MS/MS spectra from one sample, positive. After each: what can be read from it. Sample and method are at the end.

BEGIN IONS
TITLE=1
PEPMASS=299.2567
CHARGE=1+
81.0698 100 C6H9+
95.0852 98 C7H11+
97.1009 79 C7H13+
83.0854 73 C6H11+
109.1009 60 C8H13+ (loss of C10H22O3)
245.2256 54 C18H29+ (loss of 3 H2O)
155.1426 50 C10H19O+ (loss of C8H16O2)
141.1269 46 C9H17O+ (loss of C9H18O2)
123.1164 43 C9H15+ (loss of C9H20O3)
263.2360 42 C18H31O+ (loss of 2 H2O)
END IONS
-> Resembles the [M+H]+ spectrum of FA 18:2 (m/z 281.2475); the precursor differs by +H2O. Ion formula C18H35O3+. Most simply water added: a hydrated form, or a less dehydrated ion of the same compound, position undetermined. The link is tentative. tR 351 s.

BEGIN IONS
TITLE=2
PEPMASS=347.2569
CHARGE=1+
319.2621 100 C21H35O2+ (loss of CO)
163.1477 27 C12H19+ (loss of C10H16O3)
107.0852 26 C8H11+
93.0697 25 C7H9+
81.0698 24 C6H9+
149.0230 20 C8H5O3+ (loss of C14H30)
95.0853 19 C7H11+
273.2567 18 C20H33+ (loss of C2H2O3)
121.1009 18 C9H13+
175.1478 18 C13H19+ (loss of C9H16O3)
END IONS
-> Ion formula C22H35O3+; adduct and structure open. tR 353 s.

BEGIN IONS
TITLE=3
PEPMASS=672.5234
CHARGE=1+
173.1532 100 C10H21O2+
115.1114 64 C7H15O+
117.0906 39 C6H13O2+
101.0958 10 C6H13O+
231.1949 9 C13H27O3+
175.1324 7 C9H19O3+
97.1009 4 C7H13+
447.3456 4
END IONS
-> C34H74NO11+; most likely C34H70O11 as [M+NH4]+. No structure assigned. Likely class: Organooxygen compounds. tR 360 s.
Candidates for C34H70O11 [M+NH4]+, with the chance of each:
  CCCCOC(C)COC(C)COC(C)COC(C)COC(C)COC(C)COC(C)COC(C)COC(C)COC(C)CO, p=0.15
  CCCCOCC(C)OCC(C)OCC(C)OCC(C)OCC(C)OCC(C)OCC(C)OCC(C)OCC(C)OCC(C)O (in silico), p=0.12
  something else, p=0.73

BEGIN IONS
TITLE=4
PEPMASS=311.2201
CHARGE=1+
83.0854 100 C6H11+
87.0439 50 C4H7O2+
97.1009 31 C7H13+
81.0698 6 C6H9+
END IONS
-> Best ion formula, uncertain: C18H31O4+. tR 372 s.

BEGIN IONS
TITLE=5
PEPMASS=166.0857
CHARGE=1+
166.0858 100 C9H12NO2+ (precursor)
148.0752 89 C9H10NO+ (loss of H2O)
122.0960 51 C8H12N+ (loss of CO2)
151.0624 16 C8H9NO2+•
120.0804 12 C8H10N+ (loss of CH2O2)
107.0726 12 C7H9N+•
121.0882 7
END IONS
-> Ion formula C9H12NO2+; adduct and structure open. tR 379 s.

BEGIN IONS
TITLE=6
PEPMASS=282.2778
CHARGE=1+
282.2779 100 C18H36NO+ (precursor)
97.1009 40 C7H13+ (loss of C11H23NO)
247.2412 39 C18H31+ (loss of H2O + NH3)
83.0854 38 C6H11+ (loss of C12H25NO)
265.2516 34 C18H33O+ (loss of NH3)
95.0852 27 C7H11+ (loss of C11H25NO)
135.1163 25 C10H15+ (loss of C8H21NO)
81.0698 22 C6H9+
111.1165 20 C8H15+ (loss of C10H21NO)
121.1008 18 C9H13+ (loss of C9H23NO)
END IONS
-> C18H35NO, seen as [M+H]+: FA 18:1 amide. (fatty acid amide). tR 380 s.

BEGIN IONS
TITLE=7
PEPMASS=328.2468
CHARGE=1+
83.0854 100 C6H11+
87.0438 47 C4H7O2+
97.1009 32 C7H13+
311.2201 8 C18H31O4+ (loss of NH3)
81.0698 7 C6H9+
END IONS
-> Ion formula C18H34NO4+; adduct and structure open. tR 386 s.

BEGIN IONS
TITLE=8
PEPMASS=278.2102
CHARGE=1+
278.2104 100 C17H28NO2+ (precursor)
166.0859 98 C9H12NO2+ (loss of C8H16)
151.0624 34 C8H9NO2+•
143.0698 5
END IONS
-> Best structure, with high confidence: 2-Ethylhexyl 4-(dimethylamino)benzoate, CCCCC(CC)COC(=O)c1ccc(N(C)C)cc1 (C17H27NO2, [M+H]+). Likely class: Benzene and substituted derivatives. tR 388 s.
Candidates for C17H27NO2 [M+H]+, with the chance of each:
  2-Ethylhexyl 4-(dimethylamino)benzoate, CCCCC(CC)COC(=O)c1ccc(N(C)C)cc1, p=0.93
  something else, p=0.07

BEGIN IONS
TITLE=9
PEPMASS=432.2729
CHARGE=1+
172.0752 100 C11H10NO+
414.2627 70 C25H36NO4+ (loss of H2O)
190.0856 48 C11H12NO2+
144.0804 32 C10H10N+
120.0804 28 C8H10N+
391.0040 19
269.2465 19 C17H33O2+ (loss of C8H5NO3)
83.0854 15 C6H11+
432.2732 8 C25H38NO5+ (precursor)
97.1010 6 C7H13+
END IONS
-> Best ion formula, uncertain: C25H38NO5+. tR 392 s.

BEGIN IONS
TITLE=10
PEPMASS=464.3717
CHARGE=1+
411.3246 100 C28H43O2+ (loss of 2 H2O + NH3)
429.3347 56 C28H45O3+ (loss of H2O + NH3)
109.1009 43 C8H13+
329.2462 34
289.2151 28 C19H29O2+ (loss of C9H21NO2)
287.1994 27
393.3135 25 C28H41O+ (loss of H9NO3)
123.1164 23 C9H15+
95.0852 23 C7H11+
81.0697 22 C6H9+
END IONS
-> Ion formula C28H50NO4+; adduct and structure open. tR 393 s.

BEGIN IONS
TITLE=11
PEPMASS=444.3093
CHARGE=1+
276.1946 100 C17H26NO2+ (loss of C10H16O2)
444.3093 31 C27H42NO4+ (precursor)
164.0700 21 C9H10NO2+
152.0701 14 C8H10NO2+
264.1948 7 C16H26NO2+ (loss of C11H16O2)
END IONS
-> Ion formula C27H42NO4+; adduct and structure open. tR 404 s.

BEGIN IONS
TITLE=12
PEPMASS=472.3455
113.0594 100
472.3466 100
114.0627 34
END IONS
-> Not annotated. tR 410 s.

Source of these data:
Sample origin: Homo sapiens
Mass spectrometer: Q Exactive
Material: tooth powder
Clinical group: no disease reported
Method: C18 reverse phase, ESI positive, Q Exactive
Extract: methanol-water (1:1)
Data set: phase2 1000 teeth
